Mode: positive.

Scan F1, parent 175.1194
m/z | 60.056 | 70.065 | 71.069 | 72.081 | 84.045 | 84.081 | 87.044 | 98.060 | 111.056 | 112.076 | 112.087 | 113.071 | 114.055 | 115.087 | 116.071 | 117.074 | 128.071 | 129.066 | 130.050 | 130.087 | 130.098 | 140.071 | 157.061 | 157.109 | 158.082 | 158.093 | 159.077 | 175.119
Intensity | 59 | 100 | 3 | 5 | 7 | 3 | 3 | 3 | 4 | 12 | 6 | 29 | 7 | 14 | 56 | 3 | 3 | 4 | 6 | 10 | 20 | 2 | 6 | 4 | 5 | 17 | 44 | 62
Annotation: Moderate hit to Arginine, N=C(N)NCCCC(N)C(=O)O; C6H14N4O2 as [M+H]+. The formula is firmer than the structure. Class: Organic acids and derivatives / Carboxylic acids and derivatives. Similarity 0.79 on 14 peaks. It comes off at 14 s.
Fragment ions: 175.119 precursor; 158.093 C6H12N3O2+ loss of NH3; 157.109 C6H13N4O+ loss of H2O; 130.098 C5H12N3O+ loss of CH3NO; 116.071 C5H10NO2+ loss of CH5N3; 115.087 C5H11N2O+ loss of CH4N2O; 113.071 C5H9N2O+ loss of CH6N2O; 112.087 C5H10N3+ loss of CH5NO2; 98.060 C5H8NO+ loss of CH7N3O; 72.081 C4H10N+ loss of C2H5N3O2; 70.065 C4H8N+ loss of C2H7N3O2

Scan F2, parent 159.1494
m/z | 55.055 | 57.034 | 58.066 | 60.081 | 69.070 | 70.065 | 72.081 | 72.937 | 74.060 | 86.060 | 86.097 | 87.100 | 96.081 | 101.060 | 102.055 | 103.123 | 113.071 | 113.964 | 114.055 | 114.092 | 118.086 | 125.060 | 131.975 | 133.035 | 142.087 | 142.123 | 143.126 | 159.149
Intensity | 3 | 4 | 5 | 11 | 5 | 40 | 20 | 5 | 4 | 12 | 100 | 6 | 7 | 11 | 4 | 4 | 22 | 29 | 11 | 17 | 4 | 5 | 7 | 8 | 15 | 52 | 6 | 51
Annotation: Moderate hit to C3:0 Cadaverine, CCC(=O)NCCCCCN; C8H18N2O as [M+H]+. The formula is firmer than the structure. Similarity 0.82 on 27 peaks. It comes off at 17 s.
Fragment ions: 159.149 precursor; 142.123 C8H16NO+ loss of NH3; 114.092 C6H12NO+ loss of C2H7N; 103.123 C5H15N2+ loss of C3H4O; 96.081 C6H10N+ loss of C2H9NO; 86.097 C5H12N+ loss of C3H7NO; 86.060 C4H8NO+ loss of C4H11N; 74.060 C3H8NO+ loss of C5H11N; 72.081 C4H10N+ loss of C4H9NO; 70.065 C4H8N+ loss of C4H11NO; 69.070 C5H9+ loss of C3H10N2O; 60.081 C3H10N+ loss of C5H9NO; 58.066 C3H8N+ loss of C5H11NO; 57.034 C3H5O+ loss of C5H14N2

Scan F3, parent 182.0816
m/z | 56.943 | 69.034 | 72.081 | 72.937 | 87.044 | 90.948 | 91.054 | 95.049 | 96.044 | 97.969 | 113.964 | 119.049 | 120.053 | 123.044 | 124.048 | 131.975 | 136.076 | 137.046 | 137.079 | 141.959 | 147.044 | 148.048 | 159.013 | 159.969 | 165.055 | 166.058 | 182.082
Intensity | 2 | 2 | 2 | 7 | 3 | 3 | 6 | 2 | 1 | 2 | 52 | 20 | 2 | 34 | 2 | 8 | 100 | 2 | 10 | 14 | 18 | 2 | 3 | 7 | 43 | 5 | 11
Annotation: Tyrosine, NC(Cc1ccc(O)cc1)C(=O)O; C9H11NO3, [M+H]+. No standard was run. Class: Carboxylic acids and derivatives. Confidence 0.94. It comes off at 18 s.
Fragment ions: 182.082 precursor; 165.055 C9H9O3+ loss of NH3; 147.044 C9H7O2+ loss of H2O + NH3; 136.076 C8H10NO+ tyrosine immonium; 123.044 C7H7O2+ loss of C2H5NO; 119.049 C8H7O+ loss of CH5NO2; 91.054 C7H7+ benzyl/tropylium
Possible structures for C9H11NO3 [M+H]+ (probability): Tyrosine, NC(Cc1ccc(O)cc1)C(=O)O (0.94); other (0.06)

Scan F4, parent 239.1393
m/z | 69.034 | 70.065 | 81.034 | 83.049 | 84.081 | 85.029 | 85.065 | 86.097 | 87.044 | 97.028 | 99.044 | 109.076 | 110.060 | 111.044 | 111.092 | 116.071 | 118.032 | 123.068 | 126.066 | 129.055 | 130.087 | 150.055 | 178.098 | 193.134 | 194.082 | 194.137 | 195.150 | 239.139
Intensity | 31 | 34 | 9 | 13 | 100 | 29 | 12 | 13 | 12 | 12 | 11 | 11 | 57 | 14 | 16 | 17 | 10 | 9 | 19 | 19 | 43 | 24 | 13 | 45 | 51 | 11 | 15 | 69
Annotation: The ion is C12H19N2O3+. Confidence 0.94. It comes off at 19 s.
Fragment ions: 239.139 precursor; 195.150 C11H19N2O+ loss of CO2; 194.082 C10H12NO3+ loss of C2H7N; 193.134 C11H17N2O+ loss of CH2O2; 150.055 C8H8NO2+ loss of C4H11NO; 130.087 C6H12NO2+ loss of C6H7NO; 129.055 C6H9O3+ loss of C6H10N2; 116.071 C5H10NO2+ loss of C7H9NO; 111.092 C6H11N2+ loss of C6H8O3; 111.044 C6H7O2+ loss of C6H12N2O; 110.060 C6H8NO+ loss of C6H11NO2; 109.076 C6H9N2+ loss of C6H10O3; 99.044 C5H7O2+ loss of C7H12N2O; 97.028 C5H5O2+ loss of C7H14N2O; 87.044 C4H7O2+ loss of C8H12N2O; 86.097 C5H12N+ loss of C7H7NO3; 85.065 C5H9O+ loss of C7H10N2O2; 85.029 C4H5O2+ loss of C8H14N2O; 84.081 C5H10N+ loss of C7H9NO3; 83.049 C5H7O+ loss of C7H12N2O2; 81.034 C5H5O+ loss of C7H14N2O2; 70.065 C4H8N+ loss of C8H11NO3; 69.034 C4H5O+ loss of C8H14N2O2
Possible structures for C12H18N2O3 [M+H]+ (probability): 2-amino-6-(2-methyl-4-oxopyridin-1-yl)hexanoic acid, Cc1cc(=O)ccn1CCCCC(N)C(=O)O (0.14); NC(CCCCNc1ccc(O)cc1)C(=O)O (in silico) (0.09); other (0.77)

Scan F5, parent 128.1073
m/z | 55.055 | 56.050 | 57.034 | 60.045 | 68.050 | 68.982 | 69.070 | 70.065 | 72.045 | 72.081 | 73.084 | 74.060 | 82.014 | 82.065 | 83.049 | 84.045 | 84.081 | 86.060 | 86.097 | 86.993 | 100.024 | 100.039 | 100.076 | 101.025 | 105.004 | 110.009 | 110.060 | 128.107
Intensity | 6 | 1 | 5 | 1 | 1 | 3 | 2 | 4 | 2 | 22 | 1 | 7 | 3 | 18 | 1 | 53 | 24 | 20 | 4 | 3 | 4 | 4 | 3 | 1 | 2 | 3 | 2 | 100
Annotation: The ion is C7H14NO+. Confidence 0.99. It comes off at 20 s.
Fragment ions: 128.107 precursor; 100.076 C5H10NO+ loss of C2H4; 86.097 C5H12N+ loss of C2H2O; 86.060 C4H8NO+ loss of C3H6; 84.081 C5H10N+ loss of C2H4O; 84.045 C4H6NO+ loss of C3H8; 82.065 C5H8N+ loss of C2H6O; 74.060 C3H8NO+ loss of C4H6; 72.081 C4H10N+ loss of C3H4O; 70.065 C4H8N+ loss of C3H6O; 57.034 C3H5O+ loss of C4H9N; 55.055 C4H7+ loss of C3H7NO

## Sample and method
Organism: Homo sapiens
MS platform: Q Exactive
Preparation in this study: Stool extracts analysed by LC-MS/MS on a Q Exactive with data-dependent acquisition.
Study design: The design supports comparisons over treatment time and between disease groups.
Material: feces
Clinical group: Crohn's disease
Time: week 2
Dataset: Untargeted Metabolomics Samples UCSD
Repository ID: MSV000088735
